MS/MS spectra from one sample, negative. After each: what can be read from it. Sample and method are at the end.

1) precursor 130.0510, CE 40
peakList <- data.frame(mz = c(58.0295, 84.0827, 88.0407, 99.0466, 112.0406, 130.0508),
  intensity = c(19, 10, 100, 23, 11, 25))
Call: The ion is C5H8NO3-. (p = 1.00). Elutes at 900 s.
Fragment ions: 130.0508 C5H8NO3- precursor; 112.0406 C5H6NO2-; 88.0407 C3H6NO2-; 58.0295 C2H4NO-

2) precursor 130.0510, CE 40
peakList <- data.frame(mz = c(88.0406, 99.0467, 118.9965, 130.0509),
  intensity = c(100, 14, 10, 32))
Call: The ion is C5H8NO3-. (p = 1.00). Elutes at 857 s.
Fragment ions: 130.0509 C5H8NO3- precursor; 88.0406 C3H6NO2-

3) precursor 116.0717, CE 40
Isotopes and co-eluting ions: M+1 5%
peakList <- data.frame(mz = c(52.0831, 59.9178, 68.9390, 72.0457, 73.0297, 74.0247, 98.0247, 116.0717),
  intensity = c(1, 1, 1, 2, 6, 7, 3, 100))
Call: The ion is C5H10NO2-. Likely class: Carboxylic acids and derivatives. (p = 1.00). Elutes at 848 s.
Fragment ions: 116.0717 C5H10NO2- precursor; 74.0247 C2H4NO2-; 73.0297 C3H5O2-; 72.0457 C3H6NO-

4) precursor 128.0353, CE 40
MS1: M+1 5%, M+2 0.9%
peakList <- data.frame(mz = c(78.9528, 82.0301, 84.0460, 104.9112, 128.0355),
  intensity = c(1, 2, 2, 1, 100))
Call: The ion is C5H6NO3-. (p = 1.00). Elutes at 873 s.
Fragment ions: 128.0355 C5H6NO3- precursor; 84.0460 C4H6NO-; 82.0301 C4H4NO-

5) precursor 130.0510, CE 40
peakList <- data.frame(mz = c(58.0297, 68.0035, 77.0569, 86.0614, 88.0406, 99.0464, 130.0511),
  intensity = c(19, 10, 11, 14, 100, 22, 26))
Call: The ion is C5H8NO3-. Likely class: Carboxylic acids and derivatives. (p = 1.00). Elutes at 847 s.
Fragment ions: 130.0511 C5H8NO3- precursor; 88.0406 C3H6NO2-; 86.0614 C4H8NO-; 58.0297 C2H4NO-

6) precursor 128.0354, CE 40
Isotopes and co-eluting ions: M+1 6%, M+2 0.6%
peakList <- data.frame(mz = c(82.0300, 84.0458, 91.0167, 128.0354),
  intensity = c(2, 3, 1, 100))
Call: The ion is C5H6NO3-. (p = 1.00). Elutes at 883 s.
Fragment ions: 128.0354 C5H6NO3- precursor; 84.0458 C4H6NO-; 82.0300 C4H4NO-

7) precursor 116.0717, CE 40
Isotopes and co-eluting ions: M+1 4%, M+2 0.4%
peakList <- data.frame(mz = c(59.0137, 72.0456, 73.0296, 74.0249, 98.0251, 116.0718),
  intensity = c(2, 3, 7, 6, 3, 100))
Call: The ion is C5H10NO2-. (p = 1.00). Elutes at 880 s.
Fragment ions: 116.0718 C5H10NO2- precursor; 74.0249 C2H4NO2-; 73.0296 C3H5O2-; 72.0456 C3H6NO-; 59.0137 C2H3O2-

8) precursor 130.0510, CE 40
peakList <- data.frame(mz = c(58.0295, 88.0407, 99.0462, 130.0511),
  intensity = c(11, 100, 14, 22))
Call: The ion is C5H8NO3-. Likely class: Carboxylic acids and derivatives. (p = 1.00). Elutes at 890 s.
Fragment ions: 130.0511 C5H8NO3- precursor; 88.0407 C3H6NO2-; 58.0295 C2H4NO-

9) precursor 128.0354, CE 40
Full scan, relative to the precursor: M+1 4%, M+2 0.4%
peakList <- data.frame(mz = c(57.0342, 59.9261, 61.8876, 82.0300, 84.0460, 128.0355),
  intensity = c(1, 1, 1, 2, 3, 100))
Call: The ion is C5H6NO3-. (p = 0.99). Elutes at 862 s.
Fragment ions: 128.0355 C5H6NO3- precursor; 84.0460 C4H6NO-; 82.0300 C4H4NO-; 57.0342 C3H5O-

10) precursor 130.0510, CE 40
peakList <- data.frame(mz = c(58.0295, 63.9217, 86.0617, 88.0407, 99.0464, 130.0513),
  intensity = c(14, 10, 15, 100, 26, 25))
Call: The ion is C5H8NO3-. Likely class: Carboxylic acids and derivatives. (p = 1.00). Elutes at 879 s.
Fragment ions: 130.0513 C5H8NO3- precursor; 88.0407 C3H6NO2-; 86.0617 C4H8NO-; 58.0295 C2H4NO-

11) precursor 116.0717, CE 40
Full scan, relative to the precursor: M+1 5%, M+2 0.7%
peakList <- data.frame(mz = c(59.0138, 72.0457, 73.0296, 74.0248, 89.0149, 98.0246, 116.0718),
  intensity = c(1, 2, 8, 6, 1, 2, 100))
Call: The ion is C5H10NO2-. Likely class: Carboxylic acids and derivatives. (p = 1.00). Elutes at 891 s.
Fragment ions: 116.0718 C5H10NO2- precursor; 74.0248 C2H4NO2-; 73.0296 C3H5O2-; 72.0457 C3H6NO-; 59.0138 C2H3O2-

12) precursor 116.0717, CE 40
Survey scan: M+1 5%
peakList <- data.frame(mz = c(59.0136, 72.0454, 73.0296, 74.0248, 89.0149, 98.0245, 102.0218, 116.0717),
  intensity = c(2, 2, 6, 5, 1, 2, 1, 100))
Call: The ion is C5H10NO2-. Likely class: Carboxylic acids and derivatives. (p = 1.00). Elutes at 837 s.
Fragment ions: 116.0717 C5H10NO2- precursor; 74.0248 C2H4NO2-; 73.0296 C3H5O2-; 72.0454 C3H6NO-; 59.0136 C2H3O2-

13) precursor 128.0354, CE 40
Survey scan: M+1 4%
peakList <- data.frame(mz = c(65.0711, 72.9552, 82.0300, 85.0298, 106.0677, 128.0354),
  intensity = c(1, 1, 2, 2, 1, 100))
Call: The ion is C5H6NO3-. (p = 1.00). Elutes at 841 s.
Fragment ions: 128.0354 C5H6NO3- precursor; 85.0298 C4H5O2-; 82.0300 C4H4NO-

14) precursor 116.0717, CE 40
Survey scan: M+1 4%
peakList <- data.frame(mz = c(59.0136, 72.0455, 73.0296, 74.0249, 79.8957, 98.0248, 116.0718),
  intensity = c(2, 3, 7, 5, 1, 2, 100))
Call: The ion is C5H10NO2-. Likely class: Carboxylic acids and derivatives. (p = 1.00). Elutes at 870 s.
Fragment ions: 116.0718 C5H10NO2- precursor; 74.0249 C2H4NO2-; 73.0296 C3H5O2-; 72.0455 C3H6NO-; 59.0136 C2H3O2-

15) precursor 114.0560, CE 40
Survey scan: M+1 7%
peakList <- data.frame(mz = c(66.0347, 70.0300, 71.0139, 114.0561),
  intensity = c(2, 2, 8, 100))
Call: Ion C5H8NO2-, likely [M-H]- of C5H9NO2; structure open. (p = 0.98). Elutes at 897 s.
Fragment ions: 114.0561 C5H8NO2- precursor; 71.0139 C3H3O2-; 70.0300 C3H4NO-; 66.0347 C4H4N-

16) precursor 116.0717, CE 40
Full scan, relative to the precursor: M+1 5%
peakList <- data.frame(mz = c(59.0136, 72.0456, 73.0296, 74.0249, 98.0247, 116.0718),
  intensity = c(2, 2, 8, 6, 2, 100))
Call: The ion is C5H10NO2-. Likely class: Carboxylic acids and derivatives. (p = 1.00). Elutes at 859 s.
Fragment ions: 116.0718 C5H10NO2- precursor; 74.0249 C2H4NO2-; 73.0296 C3H5O2-; 72.0456 C3H6NO-; 59.0136 C2H3O2-

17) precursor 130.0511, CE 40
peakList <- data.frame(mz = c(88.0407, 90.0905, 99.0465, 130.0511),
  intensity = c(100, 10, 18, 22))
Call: The ion is C5H8NO3-. (p = 0.95). Elutes at 868 s.
Fragment ions: 130.0511 C5H8NO3- precursor; 88.0407 C3H6NO2-

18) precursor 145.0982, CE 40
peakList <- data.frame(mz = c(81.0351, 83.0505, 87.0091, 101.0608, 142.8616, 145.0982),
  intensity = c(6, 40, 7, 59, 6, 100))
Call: The ion is C6H13N2O2-. (p = 0.99). Elutes at 893 s.
Fragment ions: 145.0982 C6H13N2O2- precursor; 101.0608 C5H9O2-; 83.0505 C5H7O-; 81.0351 C5H5O-

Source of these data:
Organism: Mus musculus
MS platform: Thermo Q Exactive Orbitrap
Sample: genotype: myeloid Arg1 knockout (LysM-Cre; Arg1fl/fl); material: tumor interstitial fluid (pancreatic ductal adenocarcinoma); chromatography: HILIC; XBridge Amide (100 x 4.6mm,3.5um)
Dataset: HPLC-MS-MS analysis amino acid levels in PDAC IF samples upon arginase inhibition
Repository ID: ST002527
